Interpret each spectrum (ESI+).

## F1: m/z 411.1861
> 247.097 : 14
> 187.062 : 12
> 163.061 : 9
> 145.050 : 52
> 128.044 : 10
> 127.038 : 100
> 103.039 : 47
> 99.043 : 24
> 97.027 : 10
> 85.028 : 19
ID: Likely formula C17H30O11 ([M+H]+, ion C17H31O11+). Likely class: Saccharolipids. Estimated probability 0.95. tR 172 s.
Possible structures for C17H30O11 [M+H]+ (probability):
  CC(O)CC(C)OC1OC(COC(=O)CC(C)(O)CC(=O)O)C(O)C(O)C1O (in silico) 0.13
  something else 0.87
Peaks:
  247.097 = C14H15O4+
  145.050 = C6H9O4+
  127.038 = C6H7O3+
  103.039 = C4H7O3+
  85.028 = C4H5O2+

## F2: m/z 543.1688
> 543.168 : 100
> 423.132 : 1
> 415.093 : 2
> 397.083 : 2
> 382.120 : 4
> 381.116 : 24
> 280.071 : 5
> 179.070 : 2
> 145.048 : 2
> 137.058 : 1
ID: Likely formula C22H32O14 ([M+Na]+, ion C22H32NaO14+). Estimated probability 0.97. tR 170 s.
Peaks:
  381.116 = C16H22NaO9+
  179.070 = C10H11O3+
  137.058 = C6H10NaO2+

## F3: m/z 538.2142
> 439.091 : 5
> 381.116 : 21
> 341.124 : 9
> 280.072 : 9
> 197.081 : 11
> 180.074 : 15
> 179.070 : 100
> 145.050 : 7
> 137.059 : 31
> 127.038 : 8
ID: Likely formula C22H32O14 ([M+NH4]+, ion C22H36NO14+). Estimated probability 0.98. tR 173 s.
Peaks:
  341.124 = C16H21O8+
  197.081 = C10H13O4+
  179.070 = C10H11O3+
  145.050 = C6H9O4+
  137.059 = C8H9O2+
  127.038 = C6H7O3+

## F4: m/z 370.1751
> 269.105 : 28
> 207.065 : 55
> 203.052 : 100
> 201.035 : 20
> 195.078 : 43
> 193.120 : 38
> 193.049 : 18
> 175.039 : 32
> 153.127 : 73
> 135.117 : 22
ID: No annotation. tR 168 s.

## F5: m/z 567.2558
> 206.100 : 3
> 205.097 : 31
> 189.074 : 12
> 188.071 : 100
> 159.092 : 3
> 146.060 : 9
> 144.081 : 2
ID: Not annotated. tR 56 s.

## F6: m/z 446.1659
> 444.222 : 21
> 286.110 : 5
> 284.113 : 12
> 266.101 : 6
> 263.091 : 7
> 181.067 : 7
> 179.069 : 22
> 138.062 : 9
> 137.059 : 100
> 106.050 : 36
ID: Likely formula C19H27NO11 ([M+H]+, ion C19H28NO11+). Estimated probability 0.91. tR 150 s.
Peaks:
  284.113 = C13H18NO6+
  263.091 = C14H15O5+
  179.069 = C10H11O3+
  137.059 = C8H9O2+
  106.050 = C3H8NO3+

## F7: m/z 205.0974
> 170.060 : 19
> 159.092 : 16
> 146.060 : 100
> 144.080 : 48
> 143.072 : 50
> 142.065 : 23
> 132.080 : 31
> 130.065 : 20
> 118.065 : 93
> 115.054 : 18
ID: Level 2: Tryptophan | C11H12N2O2 | [M+H]+ | c1cccc2c(CC(N)C(=O)O)c[nH]c12. Compound class: Organoheterocyclic compounds > Indoles and derivatives. Possibly an in-source product of F5. tR 54 s.
Peaks:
  170.060 = C11H8NO+
  159.092 = C10H11N2+ tryptophan immonium
  146.060 = C9H8NO+
  144.080 = C10H10N+
  143.072 = C10H9N+•
  142.065 = C10H8N+
  132.080 = C9H10N+ from *Cc1c[nH]c2ccccc12
  130.065 = C9H8N+ indolylmethyl (quinolinium)
  118.065 = C8H8N+ from *c1c[nH]c2ccccc12
  115.054 = C9H7+

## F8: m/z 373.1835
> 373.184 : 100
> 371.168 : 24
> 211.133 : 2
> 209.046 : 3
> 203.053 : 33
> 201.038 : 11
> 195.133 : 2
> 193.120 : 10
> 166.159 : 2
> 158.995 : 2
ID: Likely formula C16H30O8 ([M+Na]+, ion C16H30NaO8+). Likely class: Fatty Acyls. Estimated probability 0.97. tR 164 s.
Peaks:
  373.184 = C16H30NaO8+ (precursor)
  211.133 = C12H19O3+
  203.053 = C6H12NaO6+
  193.120 = C10H18NaO2+

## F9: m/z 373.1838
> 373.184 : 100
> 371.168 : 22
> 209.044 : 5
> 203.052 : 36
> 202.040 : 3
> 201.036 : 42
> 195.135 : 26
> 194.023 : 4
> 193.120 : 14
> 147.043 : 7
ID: Likely formula C16H30O8 ([M+Na]+, ion C16H30NaO8+). Likely class: Fatty Acyls. Estimated probability 0.97. tR 131 s.
Peaks:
  373.184 = C16H30NaO8+ (precursor)
  203.052 = C6H12NaO6+
  201.036 = C6H10NaO6+
  195.135 = C10H20NaO2+
  193.120 = C10H18NaO2+
  147.043 = C9H7O2+

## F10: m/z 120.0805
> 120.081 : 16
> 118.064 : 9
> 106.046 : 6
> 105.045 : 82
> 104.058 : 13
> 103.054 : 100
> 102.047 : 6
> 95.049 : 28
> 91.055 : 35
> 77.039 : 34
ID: Composition C8H10N+; not identified further. Possibly formed in the source. Estimated probability 1.00. tR 30 s.
Peaks:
  120.081 = C8H10N+ (precursor)
  103.054 = C8H7+
  91.055 = C7H7+
  77.039 = C6H5+

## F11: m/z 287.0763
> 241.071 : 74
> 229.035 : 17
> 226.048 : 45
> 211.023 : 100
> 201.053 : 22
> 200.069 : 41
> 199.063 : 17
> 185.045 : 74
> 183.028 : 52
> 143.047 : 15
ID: Likely formula C12H14O8 ([M+H]+, ion C12H15O8+). Estimated probability 0.97. tR 152 s.
Possible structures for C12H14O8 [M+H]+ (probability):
  COc1c(O)c(C(=O)C(=O)O)c(OC)c(OC)c1OC (in silico) 0.17
  something else 0.83
Peaks:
  241.071 = C11H13O6+
  226.048 = C10H10O6+•
  211.023 = C9H7O6+
  200.069 = C9H12O5+•
  185.045 = C8H9O5+
  183.028 = C8H7O5+

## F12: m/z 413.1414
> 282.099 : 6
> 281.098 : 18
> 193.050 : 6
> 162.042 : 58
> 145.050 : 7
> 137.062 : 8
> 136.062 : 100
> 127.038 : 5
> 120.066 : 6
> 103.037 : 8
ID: Tentative: N6-Threonylcarbamoyladenosine (C15H20N6O8, [M+H]+), CC(O)C(NC(=O)Nc1ncnc2c1ncn2C1OC(CO)C(O)C1O)C(=O)O, or a close isomer. (Nucleosides, nucleotides, and analogues / Purine nucleosides). tR 146 s.
Peaks:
  281.098 = C10H13N6O4+
  162.042 = C6H4N5O+
  136.062 = C5H6N5+
  120.066 = C4H10NO3+

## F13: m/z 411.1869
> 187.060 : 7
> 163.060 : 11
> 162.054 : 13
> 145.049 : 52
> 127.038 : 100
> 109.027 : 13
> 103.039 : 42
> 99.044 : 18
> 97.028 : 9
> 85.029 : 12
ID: Likely formula C17H30O11 ([M+H]+, ion C17H31O11+). Likely class: Saccharolipids. Estimated probability 0.96. tR 174 s.
Possible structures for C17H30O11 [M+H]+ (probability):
  CC(O)CC(C)OC1OC(COC(=O)CC(C)(O)CC(=O)O)C(O)C(O)C1O (in silico) 0.13
  something else 0.87
Peaks:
  187.060 = C8H11O5+
  163.060 = C6H11O5+
  145.049 = C6H9O4+
  127.038 = C6H7O3+
  109.027 = C6H5O2+
  103.039 = C4H7O3+
  99.044 = C5H7O2+
  97.028 = C5H5O2+
  85.029 = C4H5O2+

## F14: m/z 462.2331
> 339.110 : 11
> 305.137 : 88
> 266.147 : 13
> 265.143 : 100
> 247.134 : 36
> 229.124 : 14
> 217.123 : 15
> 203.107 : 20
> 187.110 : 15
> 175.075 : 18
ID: Likely formula C21H32O10 ([M+NH4]+, ion C21H36NO10+). Estimated probability 0.95. tR 96 s.
Possible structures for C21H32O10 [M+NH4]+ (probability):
  dihydrophaseic acid 4-O-glucoside, CC(C=CC1(O)C2(C)COC1(C)CC(OC1OC(CO)C(O)C(O)C1O)C2)=CC(=O)O 0.19
  something else 0.81
Peaks:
  265.143 = C15H21O4+
  247.134 = C15H19O3+
  217.123 = C14H17O2+
  203.107 = C13H15O2+
  175.075 = C11H11O2+

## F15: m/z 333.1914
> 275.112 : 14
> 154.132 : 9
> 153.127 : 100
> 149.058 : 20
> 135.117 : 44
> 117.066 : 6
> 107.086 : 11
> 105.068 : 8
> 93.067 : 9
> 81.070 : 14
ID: Likely formula C16H28O7 ([M+H]+, ion C16H29O7+). Estimated probability 0.93. tR 138 s.
Peaks:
  275.112 = C12H19O7+
  153.127 = C10H17O+
  135.117 = C10H15+
  107.086 = C8H11+
  81.070 = C6H9+

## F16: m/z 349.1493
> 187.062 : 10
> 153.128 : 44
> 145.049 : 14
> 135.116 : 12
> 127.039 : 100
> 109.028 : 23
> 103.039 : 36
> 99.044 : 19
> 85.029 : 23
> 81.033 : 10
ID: Composition C15H25O9+; not identified further. Estimated probability 1.00. tR 161 s.
Possible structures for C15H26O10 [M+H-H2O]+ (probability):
  CC(C)OC1OC(COC(=O)CC(C)(O)CC(=O)O)C(O)C(O)C1O 0.30
  CC(C)OC1OC(CO)C(OC(=O)CC(C)(O)CC(=O)O)C(O)C1O 0.07
  something else 0.63
Peaks:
  153.128 = C10H17O+
  145.049 = C6H9O4+
  135.116 = C10H15+
  127.039 = C6H7O3+
  109.028 = C6H5O2+
  103.039 = C4H7O3+
  99.044 = C5H7O2+
  85.029 = C4H5O2+
  81.033 = C5H5O+

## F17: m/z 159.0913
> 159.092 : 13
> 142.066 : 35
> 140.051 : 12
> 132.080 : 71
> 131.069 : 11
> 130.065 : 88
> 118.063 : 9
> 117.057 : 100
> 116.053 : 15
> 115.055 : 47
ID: Likely formula C10H10N2 ([M+H]+, ion C10H11N2+). Likely class: Indoles and derivatives. Estimated probability 0.94. tR 54 s.
Possible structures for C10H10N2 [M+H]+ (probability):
  1,2,3,4-tetrahydropyrrolo[2,3-b]indole, c1ccc2c3c([nH]c2c1)NCC3 0.39
  3-(aziridin-2-yl)-1H-indole, c1ccc2c(C3CN3)c[nH]c2c1 0.10
  2-(1H-indol-3-yl)ethanimine, N=CCc1c[nH]c2ccccc12 0.06
  something else 0.45
Peaks:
  159.092 = C10H11N2+ (precursor)
  142.066 = C10H8N+
  132.080 = C9H10N+
  130.065 = C9H8N+
  117.057 = C8H7N+•
  115.055 = C9H7+

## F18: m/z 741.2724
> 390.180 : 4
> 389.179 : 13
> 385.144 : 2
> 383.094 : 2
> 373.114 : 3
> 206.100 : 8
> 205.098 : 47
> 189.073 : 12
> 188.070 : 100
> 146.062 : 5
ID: No confident match or formula. tR 60 s.

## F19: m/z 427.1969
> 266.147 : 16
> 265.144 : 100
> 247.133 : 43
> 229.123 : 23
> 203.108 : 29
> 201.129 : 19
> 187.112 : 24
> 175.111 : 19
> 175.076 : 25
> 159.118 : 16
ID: Level 3: related to the [M+H]+ ion of a known compound, CC(C=CC1(O)C2(C)COC1(C)CC(OC1OC(CO)C(O)C(O)C1O)C2)=CC(=O)O, with -H2O (-18.0106 Da). That gives C21H31O9+. Treat the relationship as a lead only. tR 97 s.
Peaks:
  265.144 = C15H21O4+
  247.133 = C15H19O3+
  229.123 = C15H17O2+
  187.112 = C13H15O+
  175.076 = C11H11O2+
  159.118 = C12H15+

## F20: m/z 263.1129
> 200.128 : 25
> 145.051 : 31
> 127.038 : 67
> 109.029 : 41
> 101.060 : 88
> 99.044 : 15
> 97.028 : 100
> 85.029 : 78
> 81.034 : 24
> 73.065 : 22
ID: Composition C11H19O7+; not identified further. Estimated probability 0.99. tR 25 s.
Peaks:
  127.038 = C6H7O3+
  109.029 = C6H5O2+
  101.060 = C5H9O2+
  99.044 = C5H7O2+
  97.028 = C5H5O2+
  85.029 = C4H5O2+
  81.034 = C5H5O+
  73.065 = C4H9O+

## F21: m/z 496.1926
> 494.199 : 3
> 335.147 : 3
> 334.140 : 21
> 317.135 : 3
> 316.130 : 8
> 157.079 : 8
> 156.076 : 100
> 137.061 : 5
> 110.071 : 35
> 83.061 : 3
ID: Likely formula C22H29N3O10 ([M+H]+, ion C22H30N3O10+). Likely class: Carboxylic acids and derivatives. Estimated probability 0.98. tR 71 s.
Possible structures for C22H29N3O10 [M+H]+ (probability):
  COc1ccc(CCC(=O)NC(Cc2cnc[nH]2)C(=O)O)c(OC2OC(CO)C(O)C(O)C2O)c1 (in silico) 0.13
  COc1cc(CCC(=O)NC(Cc2cnc[nH]2)C(=O)O)ccc1OC1OC(CO)C(O)C(O)C1O (in silico) 0.06
  something else 0.81
Peaks:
  334.140 = C16H20N3O5+
  316.130 = C16H18N3O4+
  156.076 = C6H10N3O2+
  110.071 = C5H8N3+

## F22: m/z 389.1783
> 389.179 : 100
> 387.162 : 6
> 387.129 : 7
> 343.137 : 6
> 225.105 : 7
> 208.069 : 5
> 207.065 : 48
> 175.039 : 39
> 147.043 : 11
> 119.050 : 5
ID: Unassigned. tR 143 s.

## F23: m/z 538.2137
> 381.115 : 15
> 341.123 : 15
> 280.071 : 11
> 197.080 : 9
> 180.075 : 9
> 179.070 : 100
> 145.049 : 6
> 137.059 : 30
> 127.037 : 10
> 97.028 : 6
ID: Likely formula C22H32O14 ([M+NH4]+, ion C22H36NO14+). Estimated probability 0.98. tR 171 s.
Peaks:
  341.123 = C16H21O8+
  197.080 = C10H13O4+
  179.070 = C10H11O3+
  145.049 = C6H9O4+
  137.059 = C8H9O2+
  97.028 = C5H5O2+

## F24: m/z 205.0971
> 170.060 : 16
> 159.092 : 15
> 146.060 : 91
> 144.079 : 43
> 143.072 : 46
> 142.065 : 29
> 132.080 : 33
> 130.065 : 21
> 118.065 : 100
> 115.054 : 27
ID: Tryptophan, C11H12N2O2, [M+H]+, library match (level 2). SMILES NC(Cc1c[nH]c2ccccc12)C(=O)O No standard was run, so an isomer is possible. Belongs to Indoles and derivatives. May be an in-source fragment of F18. tR 62 s.
Peaks:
  170.060 = C11H8NO+
  159.092 = C10H11N2+ tryptophan immonium
  146.060 = C9H8NO+
  143.072 = C10H9N+•
  142.065 = C10H8N+
  132.080 = C9H10N+ from *Cc1c[nH]c2ccccc12
  130.065 = C9H8N+ indolylmethyl (quinolinium)
  118.065 = C8H8N+ from *c1c[nH]c2ccccc12
  115.054 = C9H7+

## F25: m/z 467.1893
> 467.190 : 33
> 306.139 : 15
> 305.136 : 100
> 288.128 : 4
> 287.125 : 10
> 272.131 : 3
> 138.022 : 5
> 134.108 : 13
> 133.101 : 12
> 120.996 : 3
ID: Likely formula C21H32O10 ([M+Na]+, ion C21H32NaO10+). Estimated probability 0.94. tR 92 s.
Peaks:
  467.190 = C21H32NaO10+ (precursor)
  305.136 = C15H22NaO5+
  287.125 = C15H20NaO4+
  134.108 = C10H14+•
  133.101 = C10H13+

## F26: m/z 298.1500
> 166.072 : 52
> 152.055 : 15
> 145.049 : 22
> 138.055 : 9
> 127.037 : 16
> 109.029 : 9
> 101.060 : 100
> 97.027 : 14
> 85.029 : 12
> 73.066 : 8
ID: Likely formula C11H20O8 ([M+NH4]+, ion C11H24NO8+). Estimated probability 0.97. tR 27 s.
Peaks:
  152.055 = C4H10NO5+
  145.049 = C6H9O4+
  109.029 = C6H5O2+
  101.060 = C5H9O2+
  85.029 = C4H5O2+
  73.066 = C4H9O+

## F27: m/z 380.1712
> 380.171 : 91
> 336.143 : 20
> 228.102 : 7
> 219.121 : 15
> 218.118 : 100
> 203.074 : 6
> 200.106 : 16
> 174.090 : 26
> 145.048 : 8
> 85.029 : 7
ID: Likely formula C19H25NO7 ([M+H]+, ion C19H26NO7+). Estimated probability 0.96. tR 158 s.
Peaks:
  380.171 = C19H26NO7+ (precursor)
  336.143 = C17H22NO6+
  228.102 = C14H14NO2+
  218.118 = C13H16NO2+
  200.106 = C13H14NO+
  85.029 = C4H5O2+

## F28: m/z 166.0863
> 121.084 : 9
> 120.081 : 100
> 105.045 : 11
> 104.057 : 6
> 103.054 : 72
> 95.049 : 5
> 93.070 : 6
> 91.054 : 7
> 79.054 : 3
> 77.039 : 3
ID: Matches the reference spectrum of Phenylalanine. Formula C9H11NO2, ion [M+H]+, structure NC(Cc1ccccc1)C(=O)O. Compound class: Organic acids and derivatives > Carboxylic acids and derivatives. tR 31 s.
Peaks:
  120.081 = C8H10N+ phenylalanine immonium
  103.054 = C8H7+
  95.049 = C6H7O+
  93.070 = C7H9+ from *Cc1ccccc1
  91.054 = C7H7+ benzyl/tropylium
  79.054 = C6H7+ from *c1ccccc1

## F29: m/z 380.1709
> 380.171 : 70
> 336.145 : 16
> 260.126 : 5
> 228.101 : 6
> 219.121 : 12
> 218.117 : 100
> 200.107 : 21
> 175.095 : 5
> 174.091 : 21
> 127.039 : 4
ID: Likely formula C19H25NO7 ([M+H]+, ion C19H26NO7+). Estimated probability 0.97. tR 159 s.
Peaks:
  380.171 = C19H26NO7+ (precursor)
  218.117 = C13H16NO2+
  200.107 = C13H14NO+
  174.091 = C11H12NO+

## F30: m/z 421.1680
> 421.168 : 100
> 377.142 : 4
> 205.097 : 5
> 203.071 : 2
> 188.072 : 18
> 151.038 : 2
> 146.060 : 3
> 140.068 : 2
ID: No confident match or formula. tR 52 s.

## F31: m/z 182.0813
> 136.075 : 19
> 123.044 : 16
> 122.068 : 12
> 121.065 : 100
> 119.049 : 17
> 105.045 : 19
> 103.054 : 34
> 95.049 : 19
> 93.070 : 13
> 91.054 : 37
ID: Composition C9H12NO3+; not identified further. Estimated probability 1.00. tR 22 s.
Peaks:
  136.075 = C8H10NO+
  123.044 = C7H7O2+
  121.065 = C8H9O+
  119.049 = C8H7O+
  103.054 = C8H7+
  95.049 = C6H7O+
  93.070 = C7H9+
  91.054 = C7H7+

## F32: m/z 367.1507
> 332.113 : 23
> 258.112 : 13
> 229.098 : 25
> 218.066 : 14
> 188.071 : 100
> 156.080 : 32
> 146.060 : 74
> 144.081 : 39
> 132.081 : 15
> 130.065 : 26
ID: 1-beta-D-Glucopyranosyl-L-tryptophan, C17H22N2O7, [M+H]+, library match (level 2). SMILES c12ccccc1n(C1OC(CO)C(O)C(O)C1O)cc2CC(N)C(=O)O. tR 49 s.
Peaks:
  332.113 = C17H18NO6+
  258.112 = C15H16NO3+
  229.098 = C13H13N2O2+
  218.066 = C8H12NO6+
  188.071 = C11H10NO2+
  156.080 = C11H10N+
  146.060 = C9H8NO+
  144.081 = C10H10N+
  132.081 = C9H10N+
  130.065 = C9H8N+ indolylmethyl (quinolinium)

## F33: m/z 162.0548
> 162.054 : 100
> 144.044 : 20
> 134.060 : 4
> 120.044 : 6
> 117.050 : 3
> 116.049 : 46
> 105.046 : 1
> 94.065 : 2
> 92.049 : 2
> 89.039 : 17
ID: Likely formula C9H7NO2 ([M+H]+, ion C9H8NO2+). Likely class: Quinolines and derivatives. Estimated probability 1.00. tR 71 s.
Peaks:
  162.054 = C9H8NO2+ (precursor)
  144.044 = C9H6NO+
  134.060 = C8H8NO+
  120.044 = C7H6NO+
  116.049 = C8H6N+
  92.049 = C6H6N+
  89.039 = C7H5+

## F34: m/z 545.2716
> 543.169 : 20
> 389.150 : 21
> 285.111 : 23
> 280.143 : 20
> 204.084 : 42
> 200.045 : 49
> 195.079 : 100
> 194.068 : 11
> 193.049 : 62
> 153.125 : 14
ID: No annotation. tR 138 s.

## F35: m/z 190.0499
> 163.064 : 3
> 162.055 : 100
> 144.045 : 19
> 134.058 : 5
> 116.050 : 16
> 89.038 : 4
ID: Neutral formula C10H7NO3 ([M+H]+); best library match Kynurenic acid, SMILES O=C(O)c1cc(=O)c2ccccc2[nH]1. Could also be 1-oxo-1,2-dihydroisoquinoline-3-carboxylic acid (O=C(O)c1cc2ccccc2c(=O)[nH]1). tR 81 s.
Peaks:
  162.055 = C9H8NO2+
  144.045 = C9H6NO+
  116.050 = C8H6N+
  89.038 = C7H5+

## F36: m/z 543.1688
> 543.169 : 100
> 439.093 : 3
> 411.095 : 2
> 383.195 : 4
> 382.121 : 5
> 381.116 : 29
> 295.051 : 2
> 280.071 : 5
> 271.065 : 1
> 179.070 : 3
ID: Likely formula C22H32O14 ([M+Na]+, ion C22H32NaO14+). Estimated probability 0.98. tR 179 s.
Peaks:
  543.169 = C22H32NaO14+ (precursor)
  381.116 = C16H22NaO9+
  271.065 = C8H15O10+
  179.070 = C10H11O3+

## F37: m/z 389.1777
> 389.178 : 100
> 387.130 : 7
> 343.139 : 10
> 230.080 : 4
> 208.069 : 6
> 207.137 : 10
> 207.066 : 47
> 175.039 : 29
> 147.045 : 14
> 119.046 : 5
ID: Unknown. tR 140 s.

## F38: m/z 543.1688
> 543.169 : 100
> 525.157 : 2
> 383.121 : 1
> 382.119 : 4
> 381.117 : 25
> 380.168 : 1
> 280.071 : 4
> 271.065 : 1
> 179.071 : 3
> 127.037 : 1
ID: Likely formula C22H32O14 ([M+Na]+, ion C22H32NaO14+). Estimated probability 0.96. tR 171 s.
Peaks:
  543.169 = C22H32NaO14+ (precursor)
  525.157 = C22H30NaO13+
  381.117 = C18H21O9+
  271.065 = C8H15O10+
  127.037 = C4H8NaO3+

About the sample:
Source given for the study: food metagenome
Mass spectrometer: maXis
Extract: ethanol
Method: dilution 1x
Data set: GFOP - Food - Plate16 fruit/veg
